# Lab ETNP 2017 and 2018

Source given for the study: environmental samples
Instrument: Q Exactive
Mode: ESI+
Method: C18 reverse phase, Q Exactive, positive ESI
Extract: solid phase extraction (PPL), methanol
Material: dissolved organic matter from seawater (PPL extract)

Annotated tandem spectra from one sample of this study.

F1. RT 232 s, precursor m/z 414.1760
89.060: 76 C4H9O2+, 133.086: 46 C6H13O3+
243.102: 22, 287.092: 23 C16H15O5+
287.128: 43 C17H19O4+, 297.113: 23 C18H17O4+
301.108: 23 C17H17O5+, 315.123: 54 C18H19O5+
333.097: 45 C17H17O7+, 333.134: 72 C18H21O6+
343.118: 34 C19H19O6+, 351.107: 32 C17H19O8+
351.145: 43, 361.092: 37
361.129: 67 C19H21O7+, 379.101: 53
379.139: 100 C19H23O8+, 397.155: 48
Annotation: C19H28NO9+; most likely C19H24O9 as [M+NH4]+. No structure assigned.

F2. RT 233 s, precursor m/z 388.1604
89.060: 20 C4H9O2+, 243.101: 23 C15H15O3+
247.097: 26 C14H15O4+, 261.112: 33 C15H17O4+
275.092: 18 C15H15O5+, 279.123: 19 C15H19O5+
289.107: 56 C16H17O5+, 293.102: 21 C15H17O6+
307.082: 18 C15H15O7+, 307.118: 73 C16H19O6+
317.102: 29 C17H17O6+, 317.139: 20
325.091: 18 C15H17O8+, 325.128: 43 C16H21O7+
335.113: 63 C17H19O7+, 335.150: 27
353.123: 100 C17H21O8+, 371.134: 37 C17H23O9+
Annotation: C17H26NO9+; most likely C17H22O9 as [M+NH4]+. No structure assigned.

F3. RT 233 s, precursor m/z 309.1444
147.117: 21 C11H15+, 157.101: 10 C12H13+
159.081: 10 C11H11O+, 173.096: 11 C12H13O+
175.112: 16 C12H15O+, 201.091: 15 C13H13O2+
203.106: 14 C13H15O2+, 217.086: 9 C13H13O3+
217.122: 10 C14H17O2+, 218.118: 45 C13H16NO2+
245.115: 13, 246.113: 82 C14H16NO3+
263.140: 13 C14H19N2O3+, 264.123: 12 C14H18NO4+
274.108: 17 C15H16NO4+, 291.132: 36
292.118: 71 C15H18NO5+, 309.144: 100 C15H21N2O5+ precursor
Annotation: The ion is C15H21N2O5+.

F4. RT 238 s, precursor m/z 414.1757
227.108: 22 C15H15O2+, 259.098: 22
269.118: 22 C17H17O3+, 273.112: 25 C16H17O4+
287.092: 23 C16H15O5+, 287.128: 31 C17H19O4+
315.123: 49 C18H19O5+, 333.097: 42 C17H17O7+
333.134: 64 C18H21O6+, 343.119: 40 C19H19O6+
351.109: 27 C17H19O8+, 351.144: 38 C18H23O7+
361.128: 84 C19H21O7+, 361.167: 22
379.101: 39, 379.140: 100 C19H23O8+
397.112: 26, 397.156: 45
Annotation: C19H28NO9+; most likely C19H24O9 as [M+NH4]+. No structure assigned.

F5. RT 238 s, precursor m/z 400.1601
245.117: 23 C15H17O3+, 257.118: 23 C16H17O3+
259.098: 23 C15H15O4+, 273.113: 49 C16H17O4+
287.092: 23 C16H15O5+, 291.123: 24 C16H19O5+
301.108: 41 C17H17O5+, 301.144: 26
305.102: 21 C16H17O6+, 319.118: 77 C17H19O6+
319.155: 27, 329.139: 21
337.129: 51 C17H21O7+, 347.113: 65 C18H19O7+
347.150: 34, 365.124: 100 C18H21O8+
365.161: 30, 383.132: 55
Annotation: The ion is C18H26NO9+.

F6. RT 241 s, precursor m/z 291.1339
124.076: 21 C7H10NO+, 157.101: 4
159.117: 4, 162.091: 5 C10H12NO+
185.096: 4, 200.107: 9 C13H14NO+
202.123: 6 C13H16NO+, 212.107: 5 C14H14NO+
217.100: 7, 227.106: 4
228.102: 9 C14H14NO2+, 230.119: 9
245.129: 100 C14H17N2O2+, 246.113: 15 C14H16NO3+
247.145: 4 C14H19N2O2+, 273.124: 52 C15H17N2O3+
274.107: 25 C15H16NO4+, 291.134: 95 C15H19N2O4+ precursor
Annotation: The ion is C15H19N2O4+.

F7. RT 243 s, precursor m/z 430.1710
215.107: 23 C14H15O2+, 259.132: 25 C16H19O3+
285.113: 22 C17H17O4+, 289.108: 30 C16H17O5+
303.123: 48 C17H19O5+, 313.108: 29 C18H17O5+
317.102: 24 C17H17O6+, 321.134: 30 C17H21O6+
331.118: 63 C18H19O6+, 335.111: 26
349.128: 92 C18H21O7+, 359.111: 36
359.150: 23, 367.139: 49 C18H23O8+
377.124: 80 C19H21O8+, 377.161: 24
395.134: 100 C19H23O9+, 413.146: 39
Annotation: C19H28NO10+; most likely C19H24O10 as [M+NH4]+. No structure assigned.

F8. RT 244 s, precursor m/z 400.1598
215.107: 21 C14H15O2+, 231.102: 19 C14H15O3+
273.113: 33 C16H17O4+, 275.128: 19 C16H19O4+
291.123: 26 C16H19O5+, 301.107: 41 C17H17O5+
301.143: 29, 305.102: 22 C16H17O6+
319.118: 75 C17H19O6+, 319.155: 27
329.139: 23, 337.128: 63 C17H21O7+
347.113: 60 C18H19O7+, 347.150: 41
365.124: 100 C18H21O8+, 365.161: 32
383.132: 59, 400.161: 24 C18H26NO9+ precursor
Annotation: C18H26NO9+; most likely C18H22O9 as [M+NH4]+. No structure assigned.

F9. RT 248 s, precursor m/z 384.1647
215.107: 23 C14H15O2+, 229.122: 21 C15H17O2+
243.102: 27 C15H15O3+, 257.118: 29 C16H17O3+
275.128: 29 C16H19O4+, 285.113: 30 C17H17O4+
289.107: 20 C16H17O5+, 303.123: 58 C17H19O5+
321.134: 50 C17H21O6+, 331.118: 56 C18H19O6+
331.155: 24, 349.092: 18
349.129: 100 C18H21O7+, 349.165: 25
366.117: 37, 366.158: 26
367.139: 73 C18H23O8+, 384.164: 39 C18H26NO8+ precursor
Annotation: C18H26NO8+; most likely C18H22O8 as [M+NH4]+. No structure assigned.

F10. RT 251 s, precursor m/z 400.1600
231.102: 18 C14H15O3+, 255.102: 18 C16H15O3+
259.133: 17 C16H19O3+, 273.112: 33 C16H17O4+
277.108: 18 C15H17O5+, 291.123: 23 C16H19O5+
301.107: 36 C17H17O5+, 301.144: 29
305.103: 19 C16H17O6+, 319.118: 61 C17H19O6+
319.155: 19, 329.139: 21
337.129: 49 C17H21O7+, 347.113: 61 C18H19O7+
347.150: 41, 365.123: 100 C18H21O8+
365.161: 39, 383.131: 58
Annotation: C18H26NO9+; most likely C18H22O9 as [M+NH4]+. No structure assigned.

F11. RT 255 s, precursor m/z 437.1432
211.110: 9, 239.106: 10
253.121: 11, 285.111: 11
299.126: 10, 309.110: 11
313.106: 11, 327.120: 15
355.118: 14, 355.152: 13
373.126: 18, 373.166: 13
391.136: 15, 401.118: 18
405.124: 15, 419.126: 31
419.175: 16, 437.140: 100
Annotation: No confident match or formula.

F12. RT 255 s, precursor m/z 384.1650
215.107: 24 C14H15O2+, 229.122: 20 C15H17O2+
257.117: 21 C16H17O3+, 275.128: 27 C16H19O4+
285.112: 32 C17H17O4+, 289.107: 17 C16H17O5+
303.123: 61 C17H19O5+, 320.116: 23
321.133: 41 C17H21O6+, 331.118: 50 C18H19O6+
331.155: 25, 349.129: 100 C18H21O7+
349.165: 20, 366.114: 23
366.156: 22 C18H24NO7+, 367.139: 76 C18H23O8+
367.177: 17, 384.164: 32 C18H26NO8+ precursor
Annotation: The ion is C18H26NO8+.

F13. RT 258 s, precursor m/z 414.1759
245.117: 22 C15H17O3+, 273.112: 27 C16H17O4+
287.128: 30 C17H19O4+, 297.112: 22 C18H17O4+
315.123: 51 C18H19O5+, 319.118: 21 C17H19O6+
333.097: 25 C17H17O7+, 333.134: 70 C18H21O6+
337.128: 21 C17H21O7+, 343.118: 27 C19H19O6+
343.155: 21, 351.106: 21
351.145: 47 C18H23O7+, 361.128: 78 C19H21O7+
361.167: 26, 379.101: 29
379.139: 100 C19H23O8+, 397.151: 44
Annotation: C19H28NO9+; most likely C19H24O9 as [M+NH4]+. No structure assigned.

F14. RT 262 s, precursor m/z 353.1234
157.102: 36 C12H13+, 187.112: 42 C13H15O+
201.092: 36 C13H13O2+, 215.107: 42 C14H15O2+
229.086: 38 C14H13O3+, 229.122: 42 C15H17O2+
243.102: 46 C15H15O3+, 261.112: 47 C15H17O4+
271.097: 35 C16H15O4+, 271.133: 45
289.108: 68 C16H17O5+, 289.144: 66
307.118: 53 C16H19O6+, 317.102: 36 C17H17O6+
317.139: 51, 335.113: 72 C17H19O7+
335.152: 65, 353.121: 100 C17H21O8+ precursor
Annotation: The ion is C17H21O8+.

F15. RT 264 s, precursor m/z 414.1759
255.102: 22 C16H15O3+, 271.133: 25 C17H19O3+
273.113: 29 C16H17O4+, 287.128: 48 C17H19O4+
297.112: 26 C18H17O4+, 305.138: 29 C17H21O5+
315.122: 57 C18H19O5+, 315.159: 28
319.118: 26 C17H19O6+, 333.134: 78 C18H21O6+
343.117: 27 C19H19O6+, 351.106: 22
351.145: 56 C18H23O7+, 361.128: 78 C19H21O7+
379.100: 37, 379.139: 100 C19H23O8+
397.153: 57, 414.180: 22 C19H28NO9+ precursor
Annotation: C19H28NO9+; most likely C19H24O9 as [M+NH4]+. No structure assigned.

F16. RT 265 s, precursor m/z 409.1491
157.101: 14 C12H13+, 211.112: 16 C15H15O+
227.108: 15 C15H15O2+, 239.107: 21 C16H15O2+
257.117: 24 C16H17O3+, 271.134: 15 C17H19O3+
281.118: 16 C18H17O3+, 285.113: 23 C17H17O4+
299.128: 30 C18H19O4+, 303.123: 14 C17H19O5+
317.139: 18 C18H21O5+, 327.123: 27 C19H19O5+
327.160: 15, 345.135: 36 C19H21O6+
363.143: 21 C19H23O7+, 373.129: 28 C20H21O7+
391.140: 47 C20H23O8+, 409.149: 100 C20H25O9+ precursor
Annotation: The ion is C20H25O9+.

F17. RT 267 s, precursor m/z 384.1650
87.044: 30 C4H7O2+, 89.060: 37 C4H9O2+
103.039: 76 C4H7O3+, 133.086: 35 C6H13O3+
215.107: 24 C14H15O2+, 229.122: 21 C15H17O2+
257.118: 27 C16H17O3+, 275.128: 28 C16H19O4+
285.112: 35 C17H17O4+, 303.123: 70 C17H19O5+
307.117: 21 C16H19O6+, 321.133: 53 C17H21O6+
331.117: 52 C18H19O6+, 331.155: 33
349.129: 100 C18H21O7+, 349.165: 29
366.156: 26 C18H24NO7+, 367.138: 87 C18H23O8+
Annotation: The ion is C18H26NO8+.

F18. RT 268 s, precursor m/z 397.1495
173.097: 44 C12H13O+, 189.091: 38 C12H13O2+
199.112: 39 C14H15O+, 203.107: 38 C13H15O2+
215.107: 41 C14H15O2+, 241.122: 41 C16H17O2+
245.117: 38 C15H17O3+, 259.135: 39
273.113: 55 C16H17O4+, 287.128: 71 C17H19O4+
305.140: 39 C17H21O5+, 315.123: 75 C18H19O5+
333.134: 93 C18H21O6+, 343.118: 38 C19H19O6+
351.146: 51, 361.129: 62 C19H21O7+
379.139: 82 C19H23O8+, 397.151: 100 C19H25O9+ precursor
Annotation: The ion is C19H25O9+.

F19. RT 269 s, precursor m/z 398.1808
229.122: 21 C15H17O2+, 257.117: 22 C16H17O3+
271.133: 29 C17H19O3+, 289.143: 23 C17H21O4+
299.128: 45 C18H19O4+, 317.102: 26 C17H17O6+
317.139: 65 C18H21O5+, 327.122: 21 C19H19O5+
334.132: 23, 335.113: 24 C17H19O7+
335.150: 41 C18H23O6+, 345.134: 63 C19H21O6+
362.124: 22, 363.107: 45
363.145: 100 C19H23O7+, 380.132: 32
381.109: 34, 381.158: 64
Annotation: C19H28NO8+; most likely C19H24O8 as [M+NH4]+. No structure assigned.

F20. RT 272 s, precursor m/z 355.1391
159.117: 34 C12H15+, 187.112: 45 C13H15O+
203.106: 55 C13H15O2+, 217.122: 43 C14H17O2+
227.107: 42 C15H15O2+, 229.123: 35 C15H17O2+
231.102: 62 C14H15O3+, 245.118: 64 C15H17O3+
249.111: 37, 263.127: 47 C15H19O4+
273.112: 68 C16H17O4+, 277.108: 38 C15H17O5+
291.123: 100 C16H19O5+, 301.107: 35 C17H17O5+
309.134: 38 C16H21O6+, 319.118: 78 C17H19O6+
337.129: 90 C17H21O7+, 355.137: 55 C17H23O8+ precursor
Annotation: C17H23O8+; most likely C17H22O8 as [M+H]+. No structure assigned.

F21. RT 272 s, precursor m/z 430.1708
103.039: 41 C4H7O3+, 103.075: 8 C5H11O2+
117.055: 100 C5H9O3+, 161.081: 10 C7H13O4+
289.107: 6 C16H17O5+, 303.123: 9 C17H19O5+
331.117: 11 C18H19O6+, 331.154: 7
349.128: 13 C18H21O7+, 349.166: 6
359.111: 6, 359.151: 6
367.139: 11 C18H23O8+, 377.123: 13 C19H21O8+
377.161: 11, 395.131: 21
395.172: 6, 413.145: 7 C19H25O10+
Annotation: C19H28NO10+; most likely C19H24O10 as [M+NH4]+. No structure assigned.

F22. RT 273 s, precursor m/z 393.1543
201.091: 12 C13H13O2+, 227.107: 16 C15H15O2+
241.123: 13 C16H17O2+, 255.101: 13 C16H15O3+
269.118: 15 C17H17O3+, 283.133: 22 C18H19O3+
287.129: 15, 301.108: 14 C17H17O5+
301.144: 16 C18H21O4+, 311.128: 21 C19H19O4+
315.123: 13 C18H19O5+, 329.103: 12 C18H17O6+
329.139: 34 C19H21O5+, 347.113: 12 C18H19O7+
347.152: 23, 357.135: 22 C20H21O6+
375.145: 40 C20H23O7+, 393.155: 100 C20H25O8+ precursor
Annotation: C20H25O8+; most likely C20H24O8 as [M+H]+. No structure assigned.

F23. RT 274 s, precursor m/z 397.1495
203.107: 42 C13H15O2+, 227.107: 58 C15H15O2+
231.101: 45 C14H15O3+, 241.122: 44 C16H17O2+
245.117: 46 C15H17O3+, 269.118: 54 C17H17O3+
273.113: 75 C16H17O4+, 287.128: 68 C17H19O4+
301.108: 59 C17H17O5+, 315.123: 85 C18H19O5+
315.159: 46, 319.119: 44
333.134: 100 C18H21O6+, 343.117: 45 C19H19O6+
351.145: 47 C18H23O7+, 361.129: 90 C19H21O7+
379.138: 96 C19H23O8+, 397.150: 84 C19H25O9+ precursor
Annotation: The ion is C19H25O9+.

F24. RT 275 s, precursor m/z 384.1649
173.081: 23 C8H13O4+, 229.122: 21 C15H17O2+
243.102: 22 C15H15O3+, 257.117: 31 C16H17O3+
275.128: 28 C16H19O4+, 285.113: 31 C17H17O4+
285.149: 21, 303.123: 58 C17H19O5+
303.160: 24, 313.144: 22
321.134: 54 C17H21O6+, 331.118: 52 C18H19O6+
331.155: 29, 349.128: 100 C18H21O7+
349.167: 36, 366.160: 21
367.138: 86, 384.166: 23 C18H26NO8+ precursor
Annotation: C18H26NO8+; most likely C18H22O8 as [M+NH4]+. No structure assigned.

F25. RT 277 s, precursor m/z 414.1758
89.060: 23 C4H9O2+, 269.118: 23 C17H17O3+
273.113: 20 C16H17O4+, 287.128: 31 C17H19O4+
301.107: 23 C17H17O5+, 305.138: 24 C17H21O5+
315.123: 51 C18H19O5+, 315.160: 19
319.118: 24 C17H19O6+, 333.134: 57 C18H21O6+
333.170: 31, 343.118: 24 C19H19O6+
351.144: 39 C18H23O7+, 361.128: 68 C19H21O7+
361.166: 25, 379.139: 100 C19H23O8+
379.178: 21, 397.150: 49 C19H25O9+
Annotation: C19H28NO9+; most likely C19H24O9 as [M+NH4]+. No structure assigned.

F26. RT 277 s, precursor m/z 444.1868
89.060: 23 C4H9O2+, 117.055: 51 C5H9O3+
257.117: 26, 275.127: 25 C16H19O4+
299.128: 32 C18H19O4+, 303.122: 25 C17H19O5+
317.139: 36 C18H21O5+, 327.123: 28 C19H19O5+
331.118: 34 C18H19O6+, 345.133: 68 C19H21O6+
349.129: 28 C18H21O7+, 363.107: 29 C18H19O8+
363.144: 91 C19H23O7+, 373.127: 43
381.158: 48, 391.139: 100 C20H23O8+
409.151: 98 C20H25O9+, 427.162: 50
Annotation: C20H30NO10+; most likely C20H26O10 as [M+NH4]+. No structure assigned.

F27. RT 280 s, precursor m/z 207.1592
105.070: 4 C8H9+, 107.086: 4
117.091: 8 C6H13O2+, 119.086: 6 C9H11+
121.101: 3, 131.107: 100 C7H15O2+
133.065: 4, 133.101: 6
147.081: 5, 147.117: 3
161.060: 3, 161.096: 11
161.133: 3, 165.091: 5
179.107: 4, 189.091: 4
190.123: 7, 207.155: 4
Annotation: C10H23O4+; most likely C10H22O4 as [M+H]+. No structure assigned.

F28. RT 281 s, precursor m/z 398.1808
257.118: 21 C16H17O3+, 271.134: 30 C17H19O3+
273.149: 20 C17H21O3+, 289.144: 30 C17H21O4+
299.128: 38 C18H19O4+, 303.123: 21 C17H19O5+
317.102: 27 C17H17O6+, 317.139: 59 C18H21O5+
327.123: 21 C19H19O5+, 335.112: 25 C17H19O7+
335.150: 47 C18H23O6+, 345.134: 60 C19H21O6+
363.106: 29, 363.144: 100 C19H23O7+
380.131: 27, 380.178: 19
381.117: 31, 381.156: 64
Annotation: C19H28NO8+; most likely C19H24O8 as [M+NH4]+. No structure assigned.

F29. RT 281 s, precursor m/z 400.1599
231.103: 23, 273.113: 43 C16H17O4+
277.108: 25 C15H17O5+, 287.128: 24 C17H19O4+
291.123: 28 C16H19O5+, 301.108: 43 C17H17O5+
301.143: 45, 305.139: 25 C17H21O5+
319.118: 60 C17H19O6+, 319.155: 51
329.139: 30, 337.128: 61 C17H21O7+
347.112: 47 C18H19O7+, 347.149: 64
365.123: 100 C18H21O8+, 365.161: 91
383.130: 66, 383.172: 26
Annotation: C18H26NO9+; most likely C18H22O9 as [M+NH4]+. No structure assigned.
